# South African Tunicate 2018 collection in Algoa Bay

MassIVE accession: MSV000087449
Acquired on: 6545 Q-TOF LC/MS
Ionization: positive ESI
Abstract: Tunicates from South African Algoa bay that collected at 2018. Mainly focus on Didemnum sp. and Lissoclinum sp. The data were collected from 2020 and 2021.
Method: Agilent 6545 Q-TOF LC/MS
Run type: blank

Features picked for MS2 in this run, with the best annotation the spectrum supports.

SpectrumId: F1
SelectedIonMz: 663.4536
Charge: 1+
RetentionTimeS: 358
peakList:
  - [57.0701, 10000, "C4H9+"]
  - [58.0722, 1595]
  - [91.0560, 1555]
  - [146.1029, 1122]
  - [147.1140, 2986]
  - [325.2293, 1140]
  - [327.0776, 8413, "C18H16O4P+"]
  - [327.2102, 2408, "C25H27+"]
  - [328.0793, 4109]
  - [383.1395, 5698, "C22H24O4P+"]
  - [384.1436, 2295]
  - [384.3148, 1148]
  - [439.1970, 1479]
  - [440.2045, 1724]
Assignment: Likely formula C42H63O4P ([M+H]+, ion C42H64O4P+).
Candidates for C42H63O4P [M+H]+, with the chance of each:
Tris(2,4-di-tert-butylphenyl)phosphate, CC(C)(C)c1ccc(OP(=O)(Oc2ccc(C(C)(C)C)cc2C(C)(C)C)Oc2ccc(C(C)(C)C)cc2C(C)(C)C)c(C(C)(C)C)c1 27%
tris[2-(2,4,4-trimethylpentan-2-yl)phenyl] phosphate, CC(C)(C)CC(C)(C)c1ccccc1OP(=O)(Oc1ccccc1C(C)(C)CC(C)(C)C)Oc1ccccc1C(C)(C)CC(C)(C)C 5%
tris[4-(2,4,4-trimethylpentan-2-yl)phenyl] phosphate, CC(C)(C)CC(C)(C)c1ccc(OP(=O)(Oc2ccc(C(C)(C)CC(C)(C)C)cc2)Oc2ccc(C(C)(C)CC(C)(C)C)cc2)cc1 3%
none of these 65%

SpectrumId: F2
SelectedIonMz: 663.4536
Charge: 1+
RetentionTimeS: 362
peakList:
  - [57.0704, 10000, "C4H9+"]
  - [86.0950, 496]
  - [89.0592, 535]
  - [103.0372, 567]
  - [116.0898, 403]
  - [147.1174, 1298, "C11H15+"]
  - [251.0467, 907, "C12H12O4P+"]
  - [327.0792, 4355]
  - [328.0807, 1094]
  - [329.0795, 499]
  - [383.1413, 2957, "C22H24O4P+"]
  - [384.1418, 1071]
  - [439.2066, 625]
  - [440.2084, 1262, "C26H33O4P+•"]
Assignment: Likely formula C42H63O4P ([M+H]+, ion C42H64O4P+).
Candidates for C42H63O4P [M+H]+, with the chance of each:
Tris(2,4-di-tert-butylphenyl)phosphate, CC(C)(C)c1ccc(OP(=O)(Oc2ccc(C(C)(C)C)cc2C(C)(C)C)Oc2ccc(C(C)(C)C)cc2C(C)(C)C)c(C(C)(C)C)c1 27%
tris[2-(2,4,4-trimethylpentan-2-yl)phenyl] phosphate, CC(C)(C)CC(C)(C)c1ccccc1OP(=O)(Oc1ccccc1C(C)(C)CC(C)(C)C)Oc1ccccc1C(C)(C)CC(C)(C)C 5%
tris[4-(2,4,4-trimethylpentan-2-yl)phenyl] phosphate, CC(C)(C)CC(C)(C)c1ccc(OP(=O)(Oc2ccc(C(C)(C)CC(C)(C)C)cc2)Oc2ccc(C(C)(C)CC(C)(C)C)cc2)cc1 3%
none of these 65%

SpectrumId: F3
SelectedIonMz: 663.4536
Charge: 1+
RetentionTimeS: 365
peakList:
  - [57.0701, 10000, "C4H9+"]
  - [58.0734, 1272]
  - [59.0488, 636, "C3H7O+"]
  - [85.1011, 655, "C6H13+"]
  - [89.0593, 778]
  - [115.0884, 715]
  - [251.0464, 1516, "C12H12O4P+"]
  - [307.1095, 556, "C16H20O4P+"]
  - [327.0782, 6587, "C18H16O4P+"]
  - [328.0803, 1081]
  - [341.0301, 531]
  - [383.1402, 3821, "C22H24O4P+"]
  - [385.1465, 521]
  - [439.2020, 2505, "C26H32O4P+"]
Assignment: Likely formula C42H63O4P ([M+H]+, ion C42H64O4P+). Likely class: Organic phosphoric acids and derivatives.
Candidates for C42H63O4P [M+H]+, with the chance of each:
Tris(2,4-di-tert-butylphenyl)phosphate, CC(C)(C)c1ccc(OP(=O)(Oc2ccc(C(C)(C)C)cc2C(C)(C)C)Oc2ccc(C(C)(C)C)cc2C(C)(C)C)c(C(C)(C)C)c1 27%
tris[2-(2,4,4-trimethylpentan-2-yl)phenyl] phosphate, CC(C)(C)CC(C)(C)c1ccccc1OP(=O)(Oc1ccccc1C(C)(C)CC(C)(C)C)Oc1ccccc1C(C)(C)CC(C)(C)C 5%
tris[4-(2,4,4-trimethylpentan-2-yl)phenyl] phosphate, CC(C)(C)CC(C)(C)c1ccc(OP(=O)(Oc2ccc(C(C)(C)CC(C)(C)C)cc2)Oc2ccc(C(C)(C)CC(C)(C)C)cc2)cc1 3%
none of these 65%

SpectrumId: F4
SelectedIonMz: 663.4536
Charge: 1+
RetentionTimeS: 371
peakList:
  - [57.0701, 10000, "C4H9+"]
  - [58.0731, 1008]
  - [73.0294, 1105]
  - [91.0539, 848, "C7H7+"]
  - [113.0688, 853]
  - [148.1189, 854]
  - [190.0103, 762]
  - [251.0457, 1281, "C12H12O4P+"]
  - [327.0785, 5889]
  - [383.1404, 4385, "C22H24O4P+"]
  - [384.1462, 1689]
  - [439.2000, 1519]
  - [440.2062, 1429]
  - [543.2353, 1057]
Assignment: Likely formula C42H63O4P ([M+H]+, ion C42H64O4P+).
Candidates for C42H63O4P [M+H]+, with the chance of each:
Tris(2,4-di-tert-butylphenyl)phosphate, CC(C)(C)c1ccc(OP(=O)(Oc2ccc(C(C)(C)C)cc2C(C)(C)C)Oc2ccc(C(C)(C)C)cc2C(C)(C)C)c(C(C)(C)C)c1 27%
tris[2-(2,4,4-trimethylpentan-2-yl)phenyl] phosphate, CC(C)(C)CC(C)(C)c1ccccc1OP(=O)(Oc1ccccc1C(C)(C)CC(C)(C)C)Oc1ccccc1C(C)(C)CC(C)(C)C 5%
tris[4-(2,4,4-trimethylpentan-2-yl)phenyl] phosphate, CC(C)(C)CC(C)(C)c1ccc(OP(=O)(Oc2ccc(C(C)(C)CC(C)(C)C)cc2)Oc2ccc(C(C)(C)CC(C)(C)C)cc2)cc1 3%
none of these 65%

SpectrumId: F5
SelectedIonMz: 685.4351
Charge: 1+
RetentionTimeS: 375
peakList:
  - [57.0696, 10000, "C4H9+"]
  - [60.0445, 2325]
  - [69.0605, 1129]
  - [71.0848, 3591, "C5H11+"]
  - [123.0413, 695]
  - [133.0862, 405]
  - [135.0793, 2169]
  - [184.0727, 2617]
  - [214.1351, 1076, "C15H18O+•"]
  - [281.1686, 941]
  - [298.3101, 1459]
  - [309.2762, 642]
  - [359.2474, 392]
  - [501.1657, 1105]
Assignment: Likely formula C42H63O4P ([M+Na]+, ion C42H63NaO4P+). This ion alone may not settle the call.

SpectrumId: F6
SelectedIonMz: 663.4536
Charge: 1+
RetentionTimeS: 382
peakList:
  - [89.0595, 1887]
  - [146.0923, 1017]
  - [166.0894, 809]
  - [235.1176, 662]
  - [439.2029, 1809, "C26H32O4P+"]
  - [440.2088, 909]
  - [495.2656, 5288, "C30H40O4P+ loss of C12H24"]
  - [496.2707, 1603]
  - [551.3265, 8892, "C34H48O4P+ loss of C8H16"]
  - [552.3281, 2487]
  - [607.3915, 9326, "C38H56O4P+ loss of C4H8"]
  - [608.3939, 5044]
  - [609.3921, 1064]
  - [663.4512, 10000, "precursor"]
Assignment: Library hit: Tris(2,4-di-tert-butylphenyl)phosphate; C42H63O4P; [M+H]+; CC(C)(C)c1ccc(OP(=O)(Oc2ccc(C(C)(C)C)cc2C(C)(C)C)Oc2ccc(C(C)(C)C)cc2C(C)(C)C)c(C(C)(C)C)c1. Isomers are not excluded.

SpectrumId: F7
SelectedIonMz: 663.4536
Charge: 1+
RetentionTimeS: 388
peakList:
  - [57.0704, 10000, "C4H9+"]
  - [58.0736, 1166]
  - [97.1003, 719, "C7H13+"]
  - [136.0599, 668]
  - [147.1171, 801, "C11H15+"]
  - [251.0461, 2148, "C12H12O4P+"]
  - [327.0784, 8906]
  - [328.0814, 3132]
  - [383.1418, 4780, "C22H24O4P+"]
  - [384.1404, 854]
  - [439.2047, 1780, "C26H32O4P+"]
  - [440.2071, 1041]
  - [441.2139, 606]
  - [495.2640, 836, "C30H40O4P+ loss of C12H24"]
Assignment: Likely formula C42H63O4P ([M+H]+, ion C42H64O4P+).
Candidates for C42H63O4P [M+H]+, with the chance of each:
Tris(2,4-di-tert-butylphenyl)phosphate, CC(C)(C)c1ccc(OP(=O)(Oc2ccc(C(C)(C)C)cc2C(C)(C)C)Oc2ccc(C(C)(C)C)cc2C(C)(C)C)c(C(C)(C)C)c1 46%
tris[2-(2,4,4-trimethylpentan-2-yl)phenyl] phosphate, CC(C)(C)CC(C)(C)c1ccccc1OP(=O)(Oc1ccccc1C(C)(C)CC(C)(C)C)Oc1ccccc1C(C)(C)CC(C)(C)C 5%
none of these 49%

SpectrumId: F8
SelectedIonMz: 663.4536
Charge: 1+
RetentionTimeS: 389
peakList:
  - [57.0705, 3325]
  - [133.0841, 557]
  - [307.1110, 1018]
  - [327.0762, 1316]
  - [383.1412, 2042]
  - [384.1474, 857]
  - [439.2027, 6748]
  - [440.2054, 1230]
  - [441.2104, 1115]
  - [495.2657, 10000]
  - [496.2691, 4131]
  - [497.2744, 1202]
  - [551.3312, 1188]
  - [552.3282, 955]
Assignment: Unassigned.

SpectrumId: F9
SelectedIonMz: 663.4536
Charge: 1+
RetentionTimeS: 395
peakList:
  - [57.0707, 1127]
  - [133.0865, 1102]
  - [170.0589, 809]
  - [383.1426, 1067, "C22H24O4P+"]
  - [439.2013, 1753, "C26H32O4P+"]
  - [495.2664, 5103, "C30H40O4P+ loss of C12H24"]
  - [496.2681, 1295]
  - [551.3268, 8252, "C34H48O4P+ loss of C8H16"]
  - [552.3298, 4304]
  - [553.3348, 1035]
  - [607.3906, 8389, "C38H56O4P+ loss of C4H8"]
  - [608.3952, 8179, "C38H57O4P+•"]
  - [609.3961, 1385]
  - [663.4526, 10000, "precursor"]
Assignment: Tentative: Tris(2,4-di-tert-butylphenyl)phosphate (C42H63O4P, [M+H]+), CC(C)(C)c1cc(C(C)(C)C)ccc1OP(=O)(Oc1ccc(C(C)(C)C)cc1C(C)(C)C)Oc1ccc(C(C)(C)C)cc1C(C)(C)C, or a close isomer.

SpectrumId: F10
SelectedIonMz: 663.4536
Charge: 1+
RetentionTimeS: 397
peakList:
  - [57.0699, 10000, "C4H9+"]
  - [58.0731, 509]
  - [59.0497, 536, "C3H7O+"]
  - [73.0280, 583]
  - [77.0381, 533, "C6H5+"]
  - [105.0692, 661, "C8H9+"]
  - [251.0451, 1403]
  - [327.0772, 8721, "C18H16O4P+"]
  - [328.0784, 2460]
  - [383.1103, 476]
  - [383.1408, 5918, "C22H24O4P+"]
  - [384.1448, 1060]
  - [439.2035, 2085, "C26H32O4P+"]
  - [440.2081, 771]
Assignment: Likely formula C42H63O4P ([M+H]+, ion C42H64O4P+).
Candidates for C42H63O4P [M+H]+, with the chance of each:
Tris(2,4-di-tert-butylphenyl)phosphate, CC(C)(C)c1ccc(OP(=O)(Oc2ccc(C(C)(C)C)cc2C(C)(C)C)Oc2ccc(C(C)(C)C)cc2C(C)(C)C)c(C(C)(C)C)c1 46%
tris[2-(2,4,4-trimethylpentan-2-yl)phenyl] phosphate, CC(C)(C)CC(C)(C)c1ccccc1OP(=O)(Oc1ccccc1C(C)(C)CC(C)(C)C)Oc1ccccc1C(C)(C)CC(C)(C)C 5%
none of these 49%

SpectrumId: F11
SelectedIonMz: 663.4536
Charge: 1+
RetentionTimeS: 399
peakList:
  - [87.0433, 628]
  - [89.0598, 1420]
  - [133.0845, 679]
  - [136.0619, 716]
  - [230.1513, 753]
  - [495.2653, 5464, "C30H40O4P+ loss of C12H24"]
  - [496.2678, 2576]
  - [551.3272, 7949, "C34H48O4P+ loss of C8H16"]
  - [552.3302, 3318]
  - [596.6240, 724]
  - [607.3920, 10000, "C38H56O4P+ loss of C4H8"]
  - [608.3956, 5210, "C38H57O4P+•"]
  - [609.3968, 2140]
  - [663.4533, 9526, "precursor"]
Assignment: C42H63O4P, [M+H]+: Tris(2,4-di-tert-butylphenyl)phosphate or an isomer (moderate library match). CC(C)(C)c1ccc(OP(=O)(Oc2ccc(C(C)(C)C)cc2C(C)(C)C)Oc2ccc(C(C)(C)C)cc2C(C)(C)C)c(C(C)(C)C)c1

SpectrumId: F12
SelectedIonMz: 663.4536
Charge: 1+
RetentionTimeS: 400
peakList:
  - [57.0697, 8657, "C4H9+"]
  - [58.0736, 708]
  - [91.0557, 693]
  - [115.0852, 518]
  - [147.1161, 876, "C11H15+"]
  - [251.0450, 1594]
  - [307.1074, 575, "C16H20O4P+"]
  - [327.0783, 10000, "C18H16O4P+"]
  - [328.0804, 2269]
  - [383.1402, 5171, "C22H24O4P+"]
  - [384.1413, 1066]
  - [439.2028, 2205, "C26H32O4P+"]
  - [440.2035, 729]
  - [495.2647, 666, "C30H40O4P+ loss of C12H24"]
Assignment: Likely formula C42H63O4P ([M+H]+, ion C42H64O4P+).
Candidates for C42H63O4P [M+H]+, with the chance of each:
Tris(2,4-di-tert-butylphenyl)phosphate, CC(C)(C)c1ccc(OP(=O)(Oc2ccc(C(C)(C)C)cc2C(C)(C)C)Oc2ccc(C(C)(C)C)cc2C(C)(C)C)c(C(C)(C)C)c1 46%
tris[2-(2,4,4-trimethylpentan-2-yl)phenyl] phosphate, CC(C)(C)CC(C)(C)c1ccccc1OP(=O)(Oc1ccccc1C(C)(C)CC(C)(C)C)Oc1ccccc1C(C)(C)CC(C)(C)C 5%
none of these 49%
